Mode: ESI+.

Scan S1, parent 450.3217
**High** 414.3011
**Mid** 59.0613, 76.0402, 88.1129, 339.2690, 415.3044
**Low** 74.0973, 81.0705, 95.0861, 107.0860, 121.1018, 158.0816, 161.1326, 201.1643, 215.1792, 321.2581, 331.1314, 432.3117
[M+H]+ of C26H43NO5. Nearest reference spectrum Glycoursodeoxycholic acid, CC(CCC(=O)NCC(=O)O)C1CCC2C3C(O)CC4CC(O)CCC4(C)C3CCC12C; the fit is partial, so an isomer is as likely. The isomer glycodeoxycholic acid (CC(CCC(=O)NCC(=O)O)C1CCC2C3CCC4CC(O)CCC4(C)C3CC(O)C12C) fits about as well. Retention 123 s.
Assigned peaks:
- 432.3117 C26H42NO4+ (loss of H2O)
- 414.3011 C26H40NO3+ (loss of 2 H2O)
- 339.2690 C24H35O+ (loss of C2H9NO4)
- 321.2581 C24H33+ (loss of C2H11NO5)
- 215.1792 C16H23+
- 201.1643 C15H21+
- 161.1326 C12H17+
- 158.0816 C7H12NO3+
- 121.1018 C9H13+
- 107.0860 C8H11+
- 95.0861 C7H11+
- 81.0705 C6H9+
- 76.0402 C2H6NO2+

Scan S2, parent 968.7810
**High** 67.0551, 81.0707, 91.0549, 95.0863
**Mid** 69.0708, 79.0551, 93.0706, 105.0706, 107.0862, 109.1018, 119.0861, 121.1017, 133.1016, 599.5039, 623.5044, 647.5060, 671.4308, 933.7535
Tentative composition C63H102NO6+. Retention 933 s.
Assigned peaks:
- 671.4308 C43H59O6+
- 647.5060 C43H67O4+
- 623.5044 C41H67O4+
- 599.5039 C39H67O4+
- 133.1016 C10H13+
- 121.1017 C9H13+
- 119.0861 C9H11+
- 109.1018 C8H13+
- 107.0862 C8H11+
- 105.0706 C8H9+
- 95.0863 C7H11+
- 93.0706 C7H9+
- 91.0549 C7H7+
- 81.0707 C6H9+
- 79.0551 C6H7+
- 69.0708 C5H9+
- 67.0551 C5H7+

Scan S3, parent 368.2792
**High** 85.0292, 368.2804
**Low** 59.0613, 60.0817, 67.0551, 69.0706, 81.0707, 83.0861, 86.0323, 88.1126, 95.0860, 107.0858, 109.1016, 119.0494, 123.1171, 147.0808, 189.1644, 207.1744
[M+H]+ of CAR 14:2, C21H37NO4 (rule-based lipid annotation). Retention 130 s.
Assigned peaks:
- 368.2804 C21H38NO4+ (precursor)
- 109.1016 C8H13+
- 95.0860 C7H11+
- 85.0292 C4H5O2+
- 81.0707 C6H9+
- 67.0551 C5H7+
- 60.0817 C3H10N+

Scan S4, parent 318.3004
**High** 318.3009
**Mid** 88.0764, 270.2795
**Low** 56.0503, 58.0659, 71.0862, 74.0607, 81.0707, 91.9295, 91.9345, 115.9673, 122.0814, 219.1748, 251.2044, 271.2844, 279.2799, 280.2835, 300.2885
Ion formula C18H40NO3+; adduct and structure open. (p = 0.97). Retention 189 s.
Assigned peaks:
- 318.3009 C18H40NO3+ (precursor)
- 270.2795 C17H36NO+ (loss of CH4O2)
- 122.0814 C4H12NO3+ (loss of C14H28)
- 88.0764 C4H10NO+
- 81.0707 C6H9+
- 74.0607 C3H8NO+
- 71.0862 C5H11+
- 58.0659 C3H8N+
- 56.0503 C3H6N+

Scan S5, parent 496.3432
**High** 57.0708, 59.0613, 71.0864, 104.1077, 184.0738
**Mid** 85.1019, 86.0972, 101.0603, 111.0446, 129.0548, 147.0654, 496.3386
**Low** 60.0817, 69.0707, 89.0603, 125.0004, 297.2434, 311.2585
Ion formula C24H51NO7P+; adduct and structure open. (p = 0.95). Retention 387 s.
Assigned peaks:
- 496.3386 C24H51NO7P+ (precursor)
- 311.2585 C19H35O3+ (loss of C5H16NO4P)
- 297.2434 C18H33O3+ (loss of C6H18NO4P)
- 184.0738 C5H15NO4P+
- 147.0654 C6H11O4+
- 129.0548 C6H9O3+
- 125.0004 C2H6O4P+
- 111.0446 C6H7O2+
- 104.1077 C5H14NO+
- 101.0603 C5H9O2+
- 86.0972 C5H12N+
- 85.1019 C6H13+
- 71.0864 C5H11+
- 69.0707 C5H9+
- 60.0817 C3H10N+
- 57.0708 C4H9+

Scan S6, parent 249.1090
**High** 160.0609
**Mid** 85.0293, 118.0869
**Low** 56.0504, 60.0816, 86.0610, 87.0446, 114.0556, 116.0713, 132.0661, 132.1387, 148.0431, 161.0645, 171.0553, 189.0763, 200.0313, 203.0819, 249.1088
C9H17N2O6+; most likely C9H16N2O6 as [M+H]+. No structure assigned. (p = 0.92). Retention 97 s.
Assigned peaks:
- 249.1088 C9H17N2O6+ (precursor)
- 160.0609 C6H10NO4+ (loss of C3H7NO2)
- 132.0661 C5H10NO3+ (loss of C4H7NO3)
- 118.0869 C5H12NO2+ (loss of C4H5NO4)
- 116.0713 C5H10NO2+ (loss of C4H7NO4)
- 114.0556 C5H8NO2+ (loss of C4H9NO4)
- 85.0293 C4H5O2+ (loss of C5H12N2O4)
- 56.0504 C3H6N+ (loss of C6H11NO6)
Candidates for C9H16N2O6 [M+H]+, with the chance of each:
- 2-[2-[bis(carboxymethyl)amino]ethyl-methylamino]acetic acid, CN(CCN(CC(=O)O)CC(=O)O)CC(=O)O 0.12
- CC(NCCNC(CC(=O)O)C(=O)O)C(=O)O (in silico) 0.04
- not listed 0.84

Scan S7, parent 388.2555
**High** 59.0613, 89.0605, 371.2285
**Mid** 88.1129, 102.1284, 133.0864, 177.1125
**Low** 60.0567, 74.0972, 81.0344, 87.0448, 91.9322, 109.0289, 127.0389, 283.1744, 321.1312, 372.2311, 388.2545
Ion formula C16H38NO9+; adduct and structure open. (p = 0.90). Retention 106 s.
Assigned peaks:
- 388.2545 C16H38NO9+ (precursor)
- 371.2285 C16H35O9+ (loss of NH3)
- 177.1125 C8H17O4+
- 133.0864 C6H13O3+
- 89.0605 C4H9O2+
- 87.0448 C4H7O2+

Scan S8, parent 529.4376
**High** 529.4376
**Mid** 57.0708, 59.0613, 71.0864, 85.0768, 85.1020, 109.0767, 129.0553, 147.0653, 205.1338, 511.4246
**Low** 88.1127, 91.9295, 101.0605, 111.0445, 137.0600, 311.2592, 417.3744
Formula only (level 4): C33H56N2O3, [M+H]+. Retention 549 s.
Assigned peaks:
- 529.4376 C33H57N2O3+ (precursor)
- 511.4246 C33H55N2O2+ (loss of H2O)
- 417.3744 C28H49O2+ (loss of C5H8N2O)
- 311.2592 C19H35O3+
- 205.1338 C12H17N2O+
- 137.0600 C8H9O2+
- 129.0553 C6H9O3+
- 111.0445 C6H7O2+
- 109.0767 C6H9N2+
- 101.0605 C5H9O2+
- 88.1127 C5H14N+
- 85.1020 C6H13+
- 85.0768 C4H9N2+
- 71.0864 C5H11+
- 59.0613 C2H7N2+
- 57.0708 C4H9+

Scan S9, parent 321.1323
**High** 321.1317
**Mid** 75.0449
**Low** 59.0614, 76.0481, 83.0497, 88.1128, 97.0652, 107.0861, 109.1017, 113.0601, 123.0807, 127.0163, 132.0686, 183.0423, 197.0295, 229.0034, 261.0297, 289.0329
C15H22NaO6+; most likely C15H22O6 as [M+Na]+. No structure assigned. This ion alone may not settle the call. (p = 0.90). Retention 119 s.
Assigned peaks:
- 321.1317 C15H22NaO6+ (precursor)
- 127.0163 C7H4NaO+ (loss of C8H18O5)
- 123.0807 C8H11O+ (loss of C7H11NaO5)
- 113.0601 C6H9O2+
- 109.1017 C8H13+
- 107.0861 C8H11+
- 97.0652 C6H9O+
- 83.0497 C5H7O+
- 75.0449 C3H7O2+

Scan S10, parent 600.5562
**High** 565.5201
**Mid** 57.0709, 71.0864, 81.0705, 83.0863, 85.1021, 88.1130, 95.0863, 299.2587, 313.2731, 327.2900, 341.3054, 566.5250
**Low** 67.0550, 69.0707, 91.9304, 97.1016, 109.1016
Ion formula C36H74NO5+; adduct and structure open. Class: Glycerolipids. (p = 1.00). Retention 853 s.
Assigned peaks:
- 565.5201 C36H69O4+ (loss of H2O + NH3)
- 341.3054 C21H41O3+
- 327.2900 C20H39O3+
- 313.2731 C19H37O3+
- 299.2587 C18H35O3+
- 109.1016 C8H13+
- 97.1016 C7H13+
- 95.0863 C7H11+
- 85.1021 C6H13+
- 83.0863 C6H11+
- 81.0705 C6H9+
- 71.0864 C5H11+
- 69.0707 C5H9+
- 67.0550 C5H7+
- 57.0709 C4H9+

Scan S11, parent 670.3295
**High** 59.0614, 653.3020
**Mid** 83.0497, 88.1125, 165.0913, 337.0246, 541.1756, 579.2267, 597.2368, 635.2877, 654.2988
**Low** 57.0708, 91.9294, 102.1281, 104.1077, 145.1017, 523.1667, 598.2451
Level 4: C35H41FN9O4+. Retention 168 s.
Assigned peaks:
- 654.2988 C34H37FN9O4+ (loss of CH4)
- 653.3020 C35H38FN8O4+ (loss of NH3)
- 635.2877 C35H36FN8O3+ (loss of H2O + NH3)
- 597.2368 C31H30FN8O4+ (loss of C4H11N)
- 579.2267 C33H30FN5O4+•
- 541.1756 C27H22FN8O4+ (loss of C8H19N)
- 145.1017 C11H13+
- 104.1077 C5H14NO+
- 102.1281 C6H16N+
- 88.1125 C5H14N+
- 83.0497 C5H7O+
- 59.0614 C2H7N2+
- 57.0708 C4H9+

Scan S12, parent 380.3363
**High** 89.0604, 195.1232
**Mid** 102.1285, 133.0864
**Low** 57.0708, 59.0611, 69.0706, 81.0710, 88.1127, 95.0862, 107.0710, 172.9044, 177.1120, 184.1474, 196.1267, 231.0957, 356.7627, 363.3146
Ion formula C20H46NO5+; adduct and structure open. (p = 0.99). Retention 244 s.
Assigned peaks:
- 363.3146 C20H43O5+ (loss of NH3)
- 195.1232 C8H19O5+ (loss of C12H27N)
- 107.0710 C4H11O3+
- 95.0862 C7H11+
- 69.0706 C5H9+

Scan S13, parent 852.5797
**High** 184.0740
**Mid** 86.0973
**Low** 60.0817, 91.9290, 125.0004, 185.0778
Ion formula C47H83NO10P+; adduct and structure open. Class: Glycerophospholipids. (p = 0.99). Retention 750 s.
Assigned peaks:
- 184.0740 C5H15NO4P+
- 125.0004 C2H6O4P+
- 86.0973 C5H12N+
- 60.0817 C3H10N+

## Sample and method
Organism or sample type: Homo sapiens
Instrument: Q-Exactive
Preparation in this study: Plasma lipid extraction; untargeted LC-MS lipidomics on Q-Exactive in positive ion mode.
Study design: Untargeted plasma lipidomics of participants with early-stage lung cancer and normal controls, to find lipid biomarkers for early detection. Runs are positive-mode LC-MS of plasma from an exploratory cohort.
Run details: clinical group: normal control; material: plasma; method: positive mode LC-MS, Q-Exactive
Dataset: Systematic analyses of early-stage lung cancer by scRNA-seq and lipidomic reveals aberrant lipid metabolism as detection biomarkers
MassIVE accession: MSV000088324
